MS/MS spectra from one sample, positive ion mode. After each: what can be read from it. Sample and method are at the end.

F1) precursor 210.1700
(98.061 29) (99.081 38) (100.076 272) (103.076 40)[C5H11O2+] (111.044 203) (117.055 649)
(117.091 999)[C6H13O2+] (133.086 27) (150.091 107) (151.076 42) (152.071 29) (164.107 57)
(165.091 28) (168.102 42) (175.133 99)[C9H19O3+] (178.086 240) (182.118 28) (192.102 124)
(192.138 53) (193.087 49) (193.107 57) (193.144 322)[C9H21O4+]
Ion formula C9H24NO4+; adduct and structure open. Class: Organooxygen compounds. It comes off at 3.4 min.

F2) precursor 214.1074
(95.050 115)[C6H7O+] (96.081 88)[C6H10N+] (109.065 84)[C7H9O+] (110.060 185)[C6H8NO+] (112.076 114)[C6H10NO+] (122.060 130)[C7H8NO+]
(126.055 99)[C6H8NO2+] (128.071 80)[C6H10NO2+] (136.075 141)[C8H10NO+] (140.071 287)[C7H10NO2+] (141.001 174) (154.086 540)[C8H12NO2+]
(155.070 133)[C8H11O3+] (158.027 111) (164.070 181)[C9H10NO2+] (168.138 80) (169.097 104) (182.081 999)[C9H12NO3+]
(196.098 224)[C10H14NO3+] (196.133 174) (197.081 205)[C10H13O4+] (214.108 433)[C10H16NO4+ (precursor)]
Ion formula C10H16NO4+; adduct and structure open. It comes off at 3.2 min.

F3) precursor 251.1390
(96.045 36)[C5H6NO+] (110.061 30)[C6H8NO+] (114.056 29)[C5H8NO2+] (120.081 30)[C8H10N+] (124.040 35)[C6H6NO2+] (124.076 28)[C7H10NO+]
(135.092 44)[C8H11N2+] (138.092 26)[C8H12NO+] (164.108 33) (173.097 25)[C12H13O+] (188.109 32) (190.124 25)[C12H16NO+]
(191.082 213)[C10H11N2O2+] (191.120 36) (192.103 27)[C11H14NO2+] (206.117 131)[C12H16NO2+] (207.114 27)[C11H15N2O2+] (219.077 62)
(219.113 77)[C12H15N2O2+] (233.131 98) (234.112 116)[C13H16NO3+] (251.141 999)[C13H19N2O3+ (precursor)]
Ion formula C13H19N2O3+; adduct and structure open. It comes off at 3.5 min.

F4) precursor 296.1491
(105.070 30)[C8H9+] (132.081 47)[C9H10N+] (149.096 125)[C10H13O+] (160.076 43)[C10H10NO+] (165.091 131)[C10H13O2+] (169.050 43)[C8H9O4+]
(178.086 31)[C10H12NO2+] (190.122 40)[C12H16NO+] (191.107 75)[C12H15O2+] (192.102 114)[C11H14NO2+] (197.044 47)[C9H9O5+] (208.133 82)[C12H18NO2+]
(215.055 83) (223.132 25) (229.071 35) (232.133 34) (238.107 78)[C12H16NO4+] (250.144 269)[C14H20NO3+]
(254.139 49)[C13H20NO4+] (278.137 28) (279.134 62) (296.150 999)[C15H22NO5+ (precursor)]
Ion C15H22NO5+, likely [M+H]+ of C15H21NO5; structure open. It comes off at 3.3 min.

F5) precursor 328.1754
(117.056 117)[C5H9O3+] (124.076 84) (133.086 65)[C6H13O3+] (133.102 71)[C10H13+] (140.071 77) (141.055 155)[C7H9O3+]
(159.065 79)[C7H11O4+] (161.097 66)[C11H13O+] (187.112 70)[C13H15O+] (229.123 155)[C15H17O2+] (247.133 185)[C15H19O3+] (257.117 181)[C16H17O3+]
(265.146 62) (275.128 999)[C16H19O4+] (279.134 93) (283.163 96) (293.105 90) (293.138 705)[C16H21O5+]
(296.117 172) (310.141 86) (311.116 115) (311.150 931)[C16H23O6+]
Ion C16H26NO6+, likely [M+NH4]+ of C16H22O6; structure open. It comes off at 3.5 min.

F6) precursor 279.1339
(124.076 31) (137.060 27) (138.092 26) (140.071 27) (145.102 29) (149.023 568)[C8H5O3+]
(163.087 999)[C9H11N2O+] (181.097 44)[C9H13N2O2+] (191.082 41)[C10H11N2O2+] (192.102 35) (216.102 35) (219.113 143)[C12H15N2O2+]
(220.098 27) (230.082 25) (234.112 74) (235.145 30) (247.108 335)[C13H15N2O3+] (248.093 58)[C13H14NO4+]
(261.125 122)[C14H17N2O3+] (261.160 56) (262.108 49)[C14H16NO4+] (279.134 732)[C14H19N2O4+ (precursor)]
Ion formula C14H19N2O4+; adduct and structure open. It comes off at 3.5 min.

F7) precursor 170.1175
(82.066 22)[C5H8N+] (96.045 114)[C5H6NO+] (100.076 21)[C5H10NO+] (106.029 28) (109.065 28)[C7H9O+] (109.102 35)[C8H13+]
(110.060 141)[C6H8NO+] (110.068 45) (111.045 46)[C6H7O2+] (112.048 69) (112.076 58)[C6H10NO+] (124.076 27)[C7H10NO+]
(124.112 46)[C8H14N+] (126.092 32)[C7H12NO+] (128.071 35)[C6H10NO2+] (128.951 23) (138.055 100) (142.086 23)[C7H12NO2+]
(146.961 33) (152.107 326)[C9H14NO+] (156.066 21) (170.118 999)[C9H16NO2+ (precursor)]
Ion C9H16NO2+, likely [M+H]+ of C9H15NO2; structure open. It comes off at 3.4 min.

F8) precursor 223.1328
(87.045 25)[C4H7O2+] (89.060 386) (103.076 88)[C5H11O2+] (107.071 44)[C4H11O3+] (107.086 13) (109.065 12)
(117.091 19) (121.101 22)[C9H13+] (135.081 15) (135.117 44)[C10H15+] (145.101 55)[C11H13+] (147.102 39)[C7H15O3+]
(149.024 33) (159.117 37)[C12H15+] (163.112 495)[C11H15O+] (177.127 120)[C12H17O+] (178.086 16) (187.112 41)[C13H15O+]
(191.081 18) (205.122 224)[C13H17O2+] (206.080 19) (223.132 999)[C13H19O3+ (precursor)]
Ion formula C13H19O3+; adduct and structure open. It comes off at 3.2 min.

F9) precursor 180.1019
(83.050 6) (97.992 8) (105.034 24)[C7H5O+] (110.060 7) (116.002 11) (118.065 110)[C8H8N+]
(120.081 9)[C8H10N+] (121.065 9)[C8H9O+] (122.060 14)[C7H8NO+] (123.068 7) (134.097 9)[C9H12N+] (135.081 9)[C9H11O+]
(136.076 10)[C8H10NO+] (138.055 7) (138.092 12)[C8H12NO+] (147.068 7) (152.071 18)[C8H10NO2+] (152.107 17)[C9H14NO+]
(162.055 8) (162.091 174)[C10H12NO+] (163.075 6) (180.102 999)[C10H14NO2+ (precursor)]
Ion C10H14NO2+, likely [M+H]+ of C10H13NO2; structure open. It comes off at 3.4 min.

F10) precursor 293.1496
(83.050 21)[C5H7O+] (85.029 35)[C4H5O2+] (88.076 50)[C4H10NO+] (110.060 30)[C6H8NO+] (117.055 21)[C5H9O3+] (124.076 40)[C7H10NO+]
(125.060 27)[C7H9O2+] (138.092 25)[C8H12NO+] (152.071 24)[C8H10NO2+] (188.108 29)[C12H14NO+] (230.117 42)[C14H16NO2+] (231.148 29)
(233.128 36)[C13H17N2O2+] (247.145 31)[C14H19N2O2+] (248.127 70) (249.161 23)[C14H21N2O2+] (257.127 33) (258.113 31)[C15H16NO3+]
(261.123 87) (275.139 148)[C15H19N2O3+] (276.120 55) (293.150 999)[C15H21N2O4+ (precursor)]
Ion formula C15H21N2O4+; adduct and structure open. It comes off at 3.2 min.
Chance of each structure for C15H20N2O4 [M+H]+: 0.19 Epiderstatin, CC1CC(C)C(O)=NC1=CC(=O)CC1CC(=O)N=C(O)C1; 0.15 Bripiodionen, CC(C)C1OC(=C2C(=O)C(CC(N)=O)N=C2O)C=CC1C; 0.04 CC1CC(C)C(O)=C(C(=N)CC2CC(=O)NC(=O)C2)C1=O; 0.04 CC1(C)CC(=O)C(C(=N)CC2CC(=O)NC(=O)C2)=C(O)C1; 0.58 other

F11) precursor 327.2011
(87.045 35) (89.060 999)[C4H9O2+] (107.071 32) (124.076 28) (130.087 28) (133.086 555)[C6H13O3+]
(151.097 11) (177.112 119)[C8H17O4+] (221.139 11) (222.113 10) (239.149 19) (250.107 18)
(282.136 11) (283.176 22) (291.126 10) (292.121 18) (295.130 30) (309.140 23)
(310.126 38)
Ion formula C14H31O8+; adduct and structure open. Class: Organooxygen compounds. It comes off at 3.2 min.

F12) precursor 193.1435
(75.045 19) (81.071 24) (97.065 18) (99.081 97)[C6H11O+] (100.076 87) (101.097 32)
(103.076 19) (105.070 29) (107.960 59) (115.076 18) (117.055 247) (117.091 999)[C6H13O2+]
(133.102 19) (135.081 23) (147.081 20) (148.076 53) (151.076 19) (151.087 17)
(161.071 21) (175.088 46) (175.133 25) (176.071 26)
Ion C9H21O4+, likely [M+H]+ of C9H20O4; structure open. Class: Organooxygen compounds. It comes off at 3.4 min.

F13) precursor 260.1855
(109.065 200)[C7H9O+] (113.060 76)[C6H9O2+] (123.081 103)[C8H11O+] (137.096 79)[C9H13O+] (141.091 258)[C8H13O2+] (149.096 409)[C10H13O+]
(151.112 134)[C10H15O+] (155.107 59)[C9H15O2+] (156.139 113)[C9H18NO+] (157.142 231) (161.133 65)[C12H17+] (163.112 76)[C11H15O+]
(165.091 70)[C10H13O2+] (169.086 90) (189.127 189)[C13H17O+] (207.104 76) (207.138 519)[C13H19O2+] (225.116 102)
(225.149 999)[C13H21O3+] (243.122 63) (243.159 497)[C13H23O4+] (260.185 74)[C13H26NO4+ (precursor)]
Ion formula C13H26NO4+; adduct and structure open. It comes off at 3.4 min.

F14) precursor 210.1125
(98.061 27) (99.081 57)[C6H11O+] (100.076 485)[C5H10NO+] (105.070 20) (111.044 309)[C6H7O2+] (112.076 18)
(115.076 20) (117.055 23) (117.091 999)[C6H13O2+] (135.102 25) (136.076 22) (150.091 61)[C9H12NO+]
(164.107 52)[C10H14NO+] (165.079 34) (168.102 42)[C9H14NO2+] (175.133 70) (178.086 151)[C10H12NO2+] (192.102 95)[C11H14NO2+]
(192.138 72) (193.110 217)[C11H15NO2+•] (193.144 424) (210.113 404)[C11H16NO3+ (precursor)]
Ion formula C11H16NO3+; adduct and structure open. It comes off at 3.5 min.

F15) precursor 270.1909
(89.060 682)[C4H9O2+] (103.076 999)[C5H11O2+] (107.071 19) (109.065 17) (124.076 19) (130.086 22)
(133.086 483)[C6H13O3+] (147.102 298)[C7H15O3+] (165.113 33) (177.113 91)[C8H17O4+] (193.086 17) (207.103 32)
(209.139 36) (210.113 21) (220.096 19) (225.125 30) (229.105 40) (235.096 43)
(238.107 45) (252.125 41) (253.120 89) (253.165 753)[C11H25O6+]
C11H24O6, seen as [M+NH4]+; assigned to 2,5,8,11,14-Pentaoxahexadecan-16-ol, COCCOCCOCCOCCOCCO. Class: Organooxygen compounds. It comes off at 3.3 min.
Chance of each structure for C11H24O6 [M+NH4]+: 0.94 2,5,8,11,14-Pentaoxahexadecan-16-ol, COCCOCCOCCOCCOCCO; 0.06 other

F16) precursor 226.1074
(81.070 33)[C6H9+] (84.960 89) (95.050 42)[C6H7O+] (109.065 42)[C7H9O+] (110.060 34)[C6H8NO+] (124.076 47)[C7H10NO+]
(126.092 33)[C7H12NO+] (137.060 668)[C8H9O2+] (138.092 35)[C8H12NO+] (143.997 41) (152.070 60)[C8H10NO2+] (161.970 58)
(162.008 144) (162.091 38)[C10H12NO+] (165.055 38)[C9H9O3+] (166.086 119)[C9H12NO2+] (180.102 64)[C10H14NO2+] (194.081 93)[C10H12NO3+]
(208.097 773)[C11H14NO3+] (208.130 86) (209.081 121)[C11H13O4+] (226.108 999)[C11H16NO4+ (precursor)]
Ion C11H16NO4+, likely [M+H]+ of C11H15NO4; structure open. It comes off at 3.2 min.

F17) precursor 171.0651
(83.050 125)[C5H7O+] (83.086 48)[C6H11+] (88.953 104) (89.072 174) (93.070 64)[C7H9+] (95.050 251)[C6H7O+]
(97.029 209)[C5H5O2+] (97.065 69)[C6H9O+] (106.964 33) (107.086 100) (111.044 296)[C6H7O2+] (111.081 105)
(125.060 254)[C7H9O2+] (125.096 101) (135.081 43) (139.039 63)[C7H7O3+] (139.076 32) (153.055 908)[C8H9O3+]
(153.091 181) (153.110 92) (157.050 229)[C7H9O4+] (171.065 999)[C8H11O4+ (precursor)]
Ion formula C8H11O4+; adduct and structure open. It comes off at 3.3 min.

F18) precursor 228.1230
(108.081 170)[C7H10N+] (110.060 80)[C6H8NO+] (124.076 392)[C7H10NO+] (125.060 88)[C7H9O2+] (136.076 341)[C8H10NO+] (138.091 86)[C8H12NO+]
(139.075 96)[C8H11O2+] (150.091 230)[C9H12NO+] (152.070 107)[C8H10NO2+] (154.086 223)[C8H12NO2+] (156.102 456)[C8H14NO2+] (168.065 118)[C8H10NO3+]
(168.102 362)[C9H14NO2+] (178.086 140)[C10H12NO2+] (182.118 99)[C10H16NO2+] (193.086 86)[C11H13O3+] (196.097 435)[C10H14NO3+] (210.112 989)[C11H16NO3+]
(210.147 125) (211.054 87) (211.097 115)[C11H15O4+] (228.124 999)[C11H18NO4+ (precursor)]
Ion C11H18NO4+, likely [M+H]+ of C11H17NO4; structure open. It comes off at 3.3 min.

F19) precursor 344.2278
(87.045 28) (89.060 999)[C4H9O2+] (107.071 29) (130.086 25) (133.086 711)[C6H13O3+] (177.112 174)[C8H17O4+]
(195.123 14) (221.138 25) (239.149 35) (283.175 36) (309.133 11) (327.201 367)[C14H31O8+]
C14H30O8, seen as [M+NH4]+; assigned to heptaethylene glycol, OCCOCCOCCOCCOCCOCCOCCO. Class: Organooxygen compounds. It comes off at 3.2 min.
Chance of each structure for C14H30O8 [M+NH4]+: 0.96 heptaethylene glycol, OCCOCCOCCOCCOCCOCCOCCO; 0.04 other

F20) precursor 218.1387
(87.045 24) (93.070 20) (95.086 28) (98.061 48) (99.045 246)[C5H7O2+] (119.086 23)
(123.081 61)[C8H11O+] (125.060 39) (126.055 24) (127.076 65)[C7H11O2+] (130.086 21) (137.096 64)[C9H13O+]
(141.091 42)[C8H13O2+] (144.066 32) (154.050 22) (155.107 120)[C9H15O2+] (158.081 999)[C7H12NO3+] (165.091 227)[C10H13O2+]
(183.102 939)[C10H15O3+] (186.076 38) (201.112 28) (204.087 43)
Ion formula C10H20NO4+; adduct and structure open. It comes off at 3.1 min.

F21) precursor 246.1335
(83.050 285)[C5H7O+] (85.029 464)[C4H5O2+] (95.050 217)[C6H7O+] (98.061 287)[C5H8NO+] (99.045 415)[C5H7O2+] (110.060 834)[C6H8NO+]
(111.045 343)[C6H7O2+] (122.060 238)[C7H8NO+] (125.060 270)[C7H9O2+] (126.055 930)[C6H8NO2+] (128.071 603)[C6H10NO2+] (140.071 560)[C7H10NO2+]
(154.086 499)[C8H12NO2+] (155.070 220)[C8H11O3+] (164.071 556)[C9H10NO2+] (169.050 305)[C8H9O4+] (172.097 281)[C8H14NO3+] (182.081 409)[C9H12NO3+]
(183.101 229)[C10H15O3+] (211.097 313)[C11H15O4+] (214.108 999)[C10H16NO4+] (229.108 199)[C11H17O5+]
Ion C11H20NO5+, likely [M+H]+ of C11H19NO5; structure open. It comes off at 3.2 min.

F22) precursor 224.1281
(87.045 74)[C4H7O2+] (99.045 82)[C5H7O2+] (101.060 65)[C5H9O2+] (113.964 130) (117.055 325)[C5H9O3+] (117.091 89)[C6H13O2+]
(123.117 89)[C9H15+] (129.091 82)[C7H13O2+] (131.974 80) (136.076 644)[C8H10NO+] (141.959 126) (155.975 137)
(159.969 165) (164.070 77)[C9H10NO2+] (164.107 248)[C10H14NO+] (164.144 63) (177.957 99) (192.102 534)[C11H14NO2+]
(193.144 63) (200.973 139) (206.117 155)[C12H16NO2+] (224.128 999)[C12H18NO3+ (precursor)]
Ion formula C12H18NO3+; adduct and structure open. It comes off at 3.4 min.

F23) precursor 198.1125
(93.070 21) (95.086 22) (110.060 32) (110.097 53)[C7H12N+] (112.076 54)[C6H10NO+] (121.065 24)
(124.076 69)[C7H10NO+] (125.096 47)[C8H13O+] (128.071 19) (135.080 20) (138.055 46)[C7H8NO2+] (138.091 306)[C8H12NO+]
(139.075 94)[C8H11O2+] (152.107 40)[C9H14NO+] (153.091 51)[C9H13O2+] (156.102 41)[C8H14NO2+] (166.086 999)[C9H12NO2+] (180.048 21)
(180.102 129)[C10H14NO2+] (180.137 29) (181.086 62)[C10H13O3+] (198.113 417)[C10H16NO3+ (precursor)]
Ion formula C10H16NO3+; adduct and structure open. It comes off at 3.2 min.

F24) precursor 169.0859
(79.055 19) (81.071 81)[C6H9+] (83.050 28) (91.055 18) (93.070 26) (95.050 290)[C6H7O+]
(95.086 22) (97.029 44)[C5H5O2+] (99.081 35)[C6H11O+] (107.086 15) (109.065 392)[C7H9O+] (110.060 20)
(111.044 818)[C6H7O2+] (119.049 23) (123.081 221)[C8H11O+] (127.076 48)[C7H11O2+] (127.087 14) (137.060 56)[C8H9O2+]
(141.091 47)[C8H13O2+] (151.076 168)[C9H11O2+] (156.011 21) (169.086 999)[C9H13O3+ (precursor)]
Ion C9H13O3+, likely [M+H]+ of C9H12O3; structure open. It comes off at 3.2 min.

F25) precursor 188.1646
(86.097 151)[C5H12N+] (93.070 27)[C7H9+] (96.081 15)[C6H10N+] (100.076 14)[C5H10NO+] (100.113 140)[C6H14N+] (107.086 37)[C8H11+]
(111.045 14) (111.081 39)[C7H11O+] (113.060 19) (114.092 30)[C6H12NO+] (125.096 78)[C8H13O+] (128.071 26)
(128.107 14)[C7H14NO+] (132.102 134)[C6H14NO2+] (135.081 26) (142.159 297)[C9H20N+] (146.081 18) (153.091 192)
(156.102 54) (170.117 15) (171.102 80) (188.165 999)[C10H22NO2+ (precursor)]
Ion C10H22NO2+, likely [M+H]+ of C10H21NO2; structure open. Class: Carboxylic acids and derivatives. It comes off at 3.5 min.
Chance of each structure for C10H21NO2 [M+H]+: 0.36 2-(dibutylamino)acetic acid, CCCCN(CCCC)CC(=O)O; 0.64 other

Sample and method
Source given for the study: environmental samples
Acquired on: Q Exactive
Method: acidic mobile phase
Setting: surface seawater, pier
Material: seawater dissolved organic matter
Study: 2D-DOM I
